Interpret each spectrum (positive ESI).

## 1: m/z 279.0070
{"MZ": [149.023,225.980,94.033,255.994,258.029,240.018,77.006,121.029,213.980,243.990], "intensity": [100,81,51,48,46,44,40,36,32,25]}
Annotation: Unknown. Elutes at 1.4 min.

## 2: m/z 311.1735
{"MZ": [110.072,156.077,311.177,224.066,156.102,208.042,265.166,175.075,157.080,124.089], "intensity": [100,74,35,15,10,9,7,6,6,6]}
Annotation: Ion C14H23N4O4+, likely [M+H]+ of C14H22N4O4; structure open. Elutes at 1.5 min.
Chance of each structure for C14H22N4O4 [M+H]+: CC(C)CCNC(=O)CC(=O)NC(Cc1cnc[nH]1)C(=O)O (in silico) 5%; CCCCCNC(=O)CC(=O)NC(Cc1cnc[nH]1)C(=O)O (in silico) 5%; not listed 90%
Peak formulas, by exact mass: m/z 110.072 C5H8N3+; m/z 156.077 C6H10N3O2+; m/z 156.102 C8H14NO2+; m/z 175.075 C11H11O2+; m/z 224.066 C9H10N3O4+ loss of C5H13N; m/z 265.166 C13H21N4O2+ loss of CH2O2

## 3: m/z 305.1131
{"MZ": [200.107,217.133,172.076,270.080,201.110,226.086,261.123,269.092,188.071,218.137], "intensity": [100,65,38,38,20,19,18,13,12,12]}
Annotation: Ion formula C15H17N2O5+; adduct and structure open. Elutes at 1.5 min.
Peak formulas, by exact mass: m/z 172.076 C11H10NO+; m/z 188.071 C11H10NO2+; m/z 200.107 C13H14NO+; m/z 217.133 C13H17N2O+ loss of C2O4; m/z 226.086 C14H12NO2+ loss of CH5NO3; m/z 261.123 C14H17N2O3+ loss of CO2; m/z 269.092 C15H13N2O3+ loss of 2 H2O

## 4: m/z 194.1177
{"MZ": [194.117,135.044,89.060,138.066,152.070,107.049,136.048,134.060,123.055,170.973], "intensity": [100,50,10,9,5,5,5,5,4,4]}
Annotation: Ion formula C11H16NO2+; adduct and structure open. Elutes at 1.5 min.
Chance of each structure for C11H16NO2 [M]+: (4-carboxyphenyl)methyl-trimethylazanium, C[N+](C)(C)Cc1ccc(C(=O)O)cc1 15%; C[N+](C)(C)CC(=O)c1ccc(O)cc1 (in silico) 7%; not listed 78%
Peak formulas, by exact mass: m/z 107.049 C7H7O+ loss of C4H9NO; m/z 134.060 C8H8NO+ loss of C3H8O; m/z 135.044 C8H7O2+ loss of C3H9N; m/z 152.070 C8H10NO2+ loss of C3H6; m/z 194.117 C11H16NO2+ precursor

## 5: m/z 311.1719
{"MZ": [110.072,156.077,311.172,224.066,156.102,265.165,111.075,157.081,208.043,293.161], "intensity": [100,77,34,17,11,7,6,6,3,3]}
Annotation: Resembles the [M+H]+ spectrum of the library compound (CCCCC(=O)NC(Cc1c[nH]cn1)C(=O)O, m/z 240.1343); the precursor differs by +C3H5NO. Likely C14H22N4O4, observed as [M+H]+. Treat the relationship as a lead only. Elutes at 1.6 min.
Peak formulas, by exact mass: m/z 110.072 C5H8N3+; m/z 156.077 C6H10N3O2+; m/z 156.102 C8H14NO2+; m/z 265.165 C13H21N4O2+ loss of CH2O2; m/z 293.161 C14H21N4O3+ loss of H2O; m/z 311.172 C14H23N4O4+ precursor

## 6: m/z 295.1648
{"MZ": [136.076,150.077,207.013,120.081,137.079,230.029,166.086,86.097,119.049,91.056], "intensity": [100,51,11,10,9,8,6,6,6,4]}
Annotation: Tentative: H-Tyr-Leu-OH (C15H22N2O4, [M+H]+), CC(C)CC(NC(=O)C(N)Cc1ccc(O)cc1)C(=O)O, or a close isomer. Alternative with the same formula: H-Tyr-Ile-OH (CCC(C)C(NC(=O)C(N)Cc1ccc(O)cc1)C(=O)O). Elutes at 1.6 min.
Peak formulas, by exact mass: m/z 86.097 C5H12N+; m/z 119.049 C8H7O+; m/z 120.081 C8H10N+; m/z 136.076 C8H10NO+; m/z 166.086 C9H12NO2+

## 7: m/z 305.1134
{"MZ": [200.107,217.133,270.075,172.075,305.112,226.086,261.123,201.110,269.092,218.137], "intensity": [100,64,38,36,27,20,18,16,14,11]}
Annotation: Ion formula C15H17N2O5+; adduct and structure open. Elutes at 1.6 min.
Peak formulas, by exact mass: m/z 172.075 C11H10NO+; m/z 200.107 C13H14NO+; m/z 217.133 C13H17N2O+ loss of C2O4; m/z 226.086 C14H12NO2+ loss of CH5NO3; m/z 261.123 C14H17N2O3+ loss of CO2; m/z 269.092 C15H13N2O3+ loss of 2 H2O; m/z 270.075 C15H12NO4+ loss of H2O + NH3; m/z 305.112 C15H17N2O5+ precursor

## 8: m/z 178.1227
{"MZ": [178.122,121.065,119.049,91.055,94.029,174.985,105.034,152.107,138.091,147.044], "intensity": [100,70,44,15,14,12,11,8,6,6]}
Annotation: Ion C11H16NO+, likely [M+H]+ of C11H15NO; structure open. Elutes at 1.6 min.
Peak formulas, by exact mass: m/z 91.055 C7H7+ loss of C4H9NO; m/z 94.029 C5H4NO+ loss of C6H12; m/z 105.034 C7H5O+ loss of C4H11N; m/z 119.049 C8H7O+ loss of C3H9N; m/z 121.065 C8H9O+ loss of C3H7N; m/z 138.091 C8H12NO+ loss of C3H4; m/z 152.107 C9H14NO+ loss of C2H2; m/z 178.122 C11H16NO+ precursor

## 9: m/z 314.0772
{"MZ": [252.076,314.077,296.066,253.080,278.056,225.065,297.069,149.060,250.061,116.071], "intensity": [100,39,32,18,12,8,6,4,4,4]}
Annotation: Ion C15H12N3O5+, likely [M+H]+ of C15H11N3O5; structure open. Elutes at 1.6 min.
Peak formulas, by exact mass: m/z 149.060 C9H9O2+; m/z 225.065 C13H9N2O2+ loss of C2H3NO3; m/z 252.076 C14H10N3O2+ loss of CH2O3; m/z 278.056 C15H8N3O3+ loss of 2 H2O; m/z 296.066 C15H10N3O4+ loss of H2O; m/z 314.077 C15H12N3O5+ precursor

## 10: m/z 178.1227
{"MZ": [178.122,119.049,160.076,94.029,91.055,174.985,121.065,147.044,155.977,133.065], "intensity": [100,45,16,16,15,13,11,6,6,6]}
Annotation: Ion C11H16NO+, likely [M+H]+ of C11H15NO; structure open. Elutes at 1.7 min.
Peak formulas, by exact mass: m/z 91.055 C7H7+ loss of C4H9NO; m/z 94.029 C5H4NO+ loss of C6H12; m/z 119.049 C8H7O+ loss of C3H9N; m/z 121.065 C8H9O+ loss of C3H7N; m/z 133.065 C9H9O+ loss of C2H7N; m/z 178.122 C11H16NO+ precursor

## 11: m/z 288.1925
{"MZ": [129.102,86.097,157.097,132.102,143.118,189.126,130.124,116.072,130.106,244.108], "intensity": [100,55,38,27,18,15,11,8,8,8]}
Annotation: Ion C13H26N3O4+, likely [M+H]+ of C13H25N3O4; structure open. Elutes at 1.8 min.
Peak formulas, by exact mass: m/z 86.097 C5H12N+; m/z 129.102 C6H13N2O+; m/z 132.102 C6H14NO2+; m/z 143.118 C7H15N2O+; m/z 157.097 C7H13N2O2+; m/z 189.126 C11H15N3+•

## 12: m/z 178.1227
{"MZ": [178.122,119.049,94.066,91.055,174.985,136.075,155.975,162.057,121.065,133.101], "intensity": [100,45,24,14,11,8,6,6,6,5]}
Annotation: Ion C11H16NO+, likely [M+H]+ of C11H15NO; structure open. Elutes at 1.8 min.
Chance of each structure: Deterenol, CC(C)NCC(O)c1ccc(O)cc1 as [M+H-H2O]+ 7%; (2,2-Dimethyl-2,3-dihydro-1-benzofuran-7-yl)methylamine, CC1(C)Cc2cccc(CN)c2O1 as [M+H]+ 3%; 5-propan-2-yl-2,3-dihydro-1-benzofuran-3-amine, CC(C)c1ccc2c(c1)C(N)CO2 as [M+H]+ 3%; not listed 87%
Peak formulas, by exact mass: m/z 91.055 C7H7+ loss of C4H9NO; m/z 94.066 C6H8N+ loss of C5H8O; m/z 119.049 C8H7O+ loss of C3H9N; m/z 121.065 C8H9O+ loss of C3H7N; m/z 136.075 C8H10NO+ loss of C3H6; m/z 178.122 C11H16NO+ precursor

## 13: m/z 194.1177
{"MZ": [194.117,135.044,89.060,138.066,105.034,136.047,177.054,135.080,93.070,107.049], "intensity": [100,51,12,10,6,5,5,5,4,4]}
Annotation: Ion formula C11H16NO2+; adduct and structure open. Elutes at 1.8 min.
Peak formulas, by exact mass: m/z 93.070 C7H9+; m/z 105.034 C7H5O+ loss of C4H11NO; m/z 107.049 C7H7O+ loss of C4H9NO; m/z 135.044 C8H7O2+ loss of C3H9N; m/z 135.080 C9H11O+ loss of C2H5NO; m/z 194.117 C11H16NO2+ precursor

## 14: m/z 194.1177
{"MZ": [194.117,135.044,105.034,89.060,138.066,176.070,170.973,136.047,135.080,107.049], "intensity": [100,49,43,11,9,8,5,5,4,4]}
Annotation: Ion formula C11H16NO2+; adduct and structure open. Elutes at 1.9 min.
Peak formulas, by exact mass: m/z 105.034 C7H5O+ loss of C4H11NO; m/z 107.049 C7H7O+ loss of C4H9NO; m/z 135.044 C8H7O2+ loss of C3H9N; m/z 135.080 C9H11O+ loss of C2H5NO; m/z 194.117 C11H16NO2+ precursor

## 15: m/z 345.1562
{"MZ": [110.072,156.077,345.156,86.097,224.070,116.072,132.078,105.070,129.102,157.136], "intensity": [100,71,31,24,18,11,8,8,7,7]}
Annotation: Ion C17H21N4O4+, likely [M+H]+ of C17H20N4O4; structure open. Elutes at 1.9 min.
Chance of each structure for C17H20N4O4 [M+H]+: O=C(CC(=O)NC(Cc1cnc[nH]1)C(=O)O)NCCc1ccccc1 (in silico) 22%; not listed 78%
Peak formulas, by exact mass: m/z 86.097 C5H12N+; m/z 105.070 C8H9+; m/z 110.072 C5H8N3+; m/z 129.102 C6H13N2O+; m/z 156.077 C6H10N3O2+; m/z 224.070 C14H10NO2+; m/z 345.156 C17H21N4O4+ precursor

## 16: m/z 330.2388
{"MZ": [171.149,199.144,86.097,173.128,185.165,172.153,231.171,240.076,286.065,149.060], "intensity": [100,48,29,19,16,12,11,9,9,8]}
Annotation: Ion C16H32N3O4+, likely [M+H]+ of C16H31N3O4; structure open. Elutes at 2.1 min.
Chance of each structure for C16H31N3O4 [M+H]+: Val-Val-Ile, CCC(C)C(NC(=O)C(NC(=O)C(N)C(C)C)C(C)C)C(=O)O 6%; Val-Val-Leu, CC(C)CC(NC(=O)C(NC(=O)C(N)C(C)C)C(C)C)C(=O)O 4%; not listed 90%
Peak formulas, by exact mass: m/z 86.097 C5H12N+; m/z 149.060 C9H9O2+; m/z 171.149 C9H19N2O+; m/z 173.128 C8H17N2O2+; m/z 185.165 C10H21N2O+; m/z 199.144 C10H19N2O2+; m/z 231.171 C11H23N2O3+ loss of C5H9NO

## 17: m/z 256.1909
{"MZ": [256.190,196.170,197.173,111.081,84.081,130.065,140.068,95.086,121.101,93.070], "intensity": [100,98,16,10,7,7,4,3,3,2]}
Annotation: Ion formula probably C14H26NO3+. Elutes at 2.1 min.
Peak formulas, by exact mass: m/z 84.081 C5H10N+; m/z 111.081 C7H11O+; m/z 130.065 C9H8N+; m/z 196.170 C12H22NO+ loss of C2H4O2; m/z 256.190 C14H26NO3+ precursor

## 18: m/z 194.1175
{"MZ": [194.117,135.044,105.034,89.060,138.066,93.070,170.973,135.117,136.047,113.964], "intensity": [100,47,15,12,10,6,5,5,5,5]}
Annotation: Ion formula C11H16NO2+; adduct and structure open. Elutes at 2.1 min.
Peak formulas, by exact mass: m/z 93.070 C7H9+; m/z 105.034 C7H5O+ loss of C4H11NO; m/z 135.044 C8H7O2+ loss of C3H9N; m/z 194.117 C11H16NO2+ precursor

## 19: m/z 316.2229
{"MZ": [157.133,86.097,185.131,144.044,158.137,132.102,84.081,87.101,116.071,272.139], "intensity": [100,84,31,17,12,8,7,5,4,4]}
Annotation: Ion C15H30N3O4+, likely [M+H]+ of C15H29N3O4; structure open. Elutes at 2.1 min.
Chance of each structure for C15H29N3O4 [M+H]+: Ala-Ile-Ile, CCC(C)C(NC(=O)C(NC(=O)C(C)N)C(C)CC)C(=O)O 8%; Ala-Ile-Leu, CCC(C)C(NC(=O)C(C)N)C(=O)NC(CC(C)C)C(=O)O 6%; Ala-Leu-Ile, CCC(C)C(NC(=O)C(CC(C)C)NC(=O)C(C)N)C(=O)O 5%; Ala-Leu-Leu, CC(C)CC(NC(=O)C(CC(C)C)NC(=O)C(C)N)C(=O)O 3%; not listed 78%
Peak formulas, by exact mass: m/z 84.081 C5H10N+; m/z 86.097 C5H12N+; m/z 116.071 C5H10NO2+; m/z 132.102 C6H14NO2+; m/z 144.044 C9H6NO+; m/z 157.133 C8H17N2O+

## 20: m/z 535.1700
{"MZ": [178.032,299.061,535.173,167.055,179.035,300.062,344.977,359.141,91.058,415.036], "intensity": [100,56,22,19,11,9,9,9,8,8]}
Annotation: Unassigned. Elutes at 2.2 min.

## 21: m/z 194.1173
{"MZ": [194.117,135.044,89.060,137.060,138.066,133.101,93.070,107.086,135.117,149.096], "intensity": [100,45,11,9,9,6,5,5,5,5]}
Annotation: Ion formula C11H16NO2+; adduct and structure open. Elutes at 2.2 min.
Peak formulas, by exact mass: m/z 93.070 C7H9+; m/z 107.086 C8H11+ loss of C3H5NO2; m/z 135.044 C8H7O2+ loss of C3H9N; m/z 137.060 C8H9O2+ loss of C3H7N; m/z 149.096 C10H13O+ loss of CH3NO; m/z 194.117 C11H16NO2+ precursor

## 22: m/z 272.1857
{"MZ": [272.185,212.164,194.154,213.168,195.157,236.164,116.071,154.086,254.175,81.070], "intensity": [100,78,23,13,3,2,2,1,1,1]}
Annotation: Ion formula C14H26NO4+; adduct and structure open. Elutes at 2.2 min.
Peak formulas, by exact mass: m/z 194.154 C12H20NO+ loss of C2H6O3; m/z 212.164 C12H22NO2+ loss of C2H4O2; m/z 272.185 C14H26NO4+ precursor

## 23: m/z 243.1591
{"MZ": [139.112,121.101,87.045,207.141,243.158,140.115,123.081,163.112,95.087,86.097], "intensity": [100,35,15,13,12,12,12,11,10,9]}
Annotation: Ion C13H23O4+, likely [M+H]+ of C13H22O4; structure open. Elutes at 2.2 min.
Peak formulas, by exact mass: m/z 87.045 C4H7O2+; m/z 123.081 C8H11O+; m/z 139.112 C9H15O+; m/z 163.112 C11H15O+ loss of C2H8O3; m/z 243.158 C13H23O4+ precursor

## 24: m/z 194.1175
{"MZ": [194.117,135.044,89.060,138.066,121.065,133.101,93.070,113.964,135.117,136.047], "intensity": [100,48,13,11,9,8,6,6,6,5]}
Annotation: Ion formula C11H16NO2+; adduct and structure open. Elutes at 2.3 min.
Peak formulas, by exact mass: m/z 93.070 C7H9+; m/z 121.065 C8H9O+ loss of C3H7NO; m/z 135.044 C8H7O2+ loss of C3H9N; m/z 194.117 C11H16NO2+ precursor

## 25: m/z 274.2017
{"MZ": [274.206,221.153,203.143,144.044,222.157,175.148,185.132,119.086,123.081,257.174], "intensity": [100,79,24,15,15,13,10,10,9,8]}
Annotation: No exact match. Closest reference: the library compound, NC(CCCCCC(=O)O)CCCCC(=O)O ([M+H]+ 246.1700), shifted by +28.0313 (+C2H4). Ion C14H28NO4+, neutral C14H27NO4. Treat the relationship as a lead only. Elutes at 2.4 min.
Peak formulas, by exact mass: m/z 119.086 C9H11+; m/z 123.081 C8H11O+; m/z 175.148 C13H19+ loss of CH9NO4; m/z 185.132 C14H17+ loss of H11NO4; m/z 203.143 C14H19O+ loss of H9NO3; m/z 221.153 C14H21O2+ loss of 2 H2O + NH3; m/z 257.174 C14H25O4+ loss of NH3

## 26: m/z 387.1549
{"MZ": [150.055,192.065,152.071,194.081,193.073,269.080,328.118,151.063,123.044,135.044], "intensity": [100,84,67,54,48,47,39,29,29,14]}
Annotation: Ion formula C20H23N2O6+; adduct and structure open. Elutes at 2.5 min.
Peak formulas, by exact mass: m/z 123.044 C7H7O2+; m/z 135.044 C8H7O2+; m/z 150.055 C8H8NO2+; m/z 151.063 C8H9NO2+•; m/z 152.071 C8H10NO2+; m/z 192.065 C10H10NO3+; m/z 193.073 C10H11NO3+•; m/z 194.081 C10H12NO3+; m/z 269.080 C16H13O4+; m/z 328.118 C18H18NO5+ loss of C2H5NO

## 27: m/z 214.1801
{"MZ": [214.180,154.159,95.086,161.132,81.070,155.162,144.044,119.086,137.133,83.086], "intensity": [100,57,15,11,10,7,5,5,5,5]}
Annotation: Ion C12H24NO2+, likely [M+H]+ of C12H23NO2; structure open. Elutes at 2.5 min.
Peak formulas, by exact mass: m/z 81.070 C6H9+; m/z 83.086 C6H11+; m/z 95.086 C7H11+; m/z 119.086 C9H11+ loss of C3H13NO2; m/z 137.133 C10H17+ loss of C2H7NO2; m/z 154.159 C10H20N+ loss of C2H4O2; m/z 161.132 C12H17+ loss of 2 H2O + NH3; m/z 214.180 C12H24NO2+ precursor

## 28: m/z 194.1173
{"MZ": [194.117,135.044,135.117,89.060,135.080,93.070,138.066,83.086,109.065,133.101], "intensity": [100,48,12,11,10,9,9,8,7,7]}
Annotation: Ion C11H16NO2+, likely [M+H]+ of C11H15NO2; structure open. Elutes at 2.6 min.
Peak formulas, by exact mass: m/z 83.086 C6H11+; m/z 93.070 C7H9+; m/z 109.065 C7H9O+ loss of C4H7NO; m/z 135.044 C8H7O2+ loss of C3H9N; m/z 135.080 C9H11O+ loss of C2H5NO; m/z 194.117 C11H16NO2+ precursor

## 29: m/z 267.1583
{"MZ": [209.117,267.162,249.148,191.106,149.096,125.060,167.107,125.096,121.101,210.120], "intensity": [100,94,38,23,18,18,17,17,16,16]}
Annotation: Ion formula C15H23O4+; adduct and structure open. Elutes at 2.7 min.
Peak formulas, by exact mass: m/z 125.060 C7H9O2+; m/z 125.096 C8H13O+; m/z 149.096 C10H13O+; m/z 167.107 C10H15O2+; m/z 191.106 C12H15O2+ loss of C3H8O2; m/z 209.117 C12H17O3+ loss of C3H6O; m/z 249.148 C15H21O3+ loss of H2O; m/z 267.162 C15H23O4+ precursor

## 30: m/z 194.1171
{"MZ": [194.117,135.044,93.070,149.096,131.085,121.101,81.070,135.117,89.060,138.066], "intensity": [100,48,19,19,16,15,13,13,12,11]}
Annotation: Ion formula C11H16NO2+; adduct and structure open. Elutes at 2.9 min.
Peak formulas, by exact mass: m/z 81.070 C6H9+; m/z 93.070 C7H9+; m/z 131.085 C10H11+ loss of CH5NO2; m/z 135.044 C8H7O2+ loss of C3H9N; m/z 149.096 C10H13O+ loss of CH3NO; m/z 194.117 C11H16NO2+ precursor

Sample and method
Species named by the depositors: Homo sapiens
Acquired on: Q Exactive
Preparation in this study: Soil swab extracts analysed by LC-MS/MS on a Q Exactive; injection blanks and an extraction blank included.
Run details: material: soil beneath corpse left hip; time: 10 days since placement; health: post rupture; treatment: corpse decomposition; setting: pine forest
Title: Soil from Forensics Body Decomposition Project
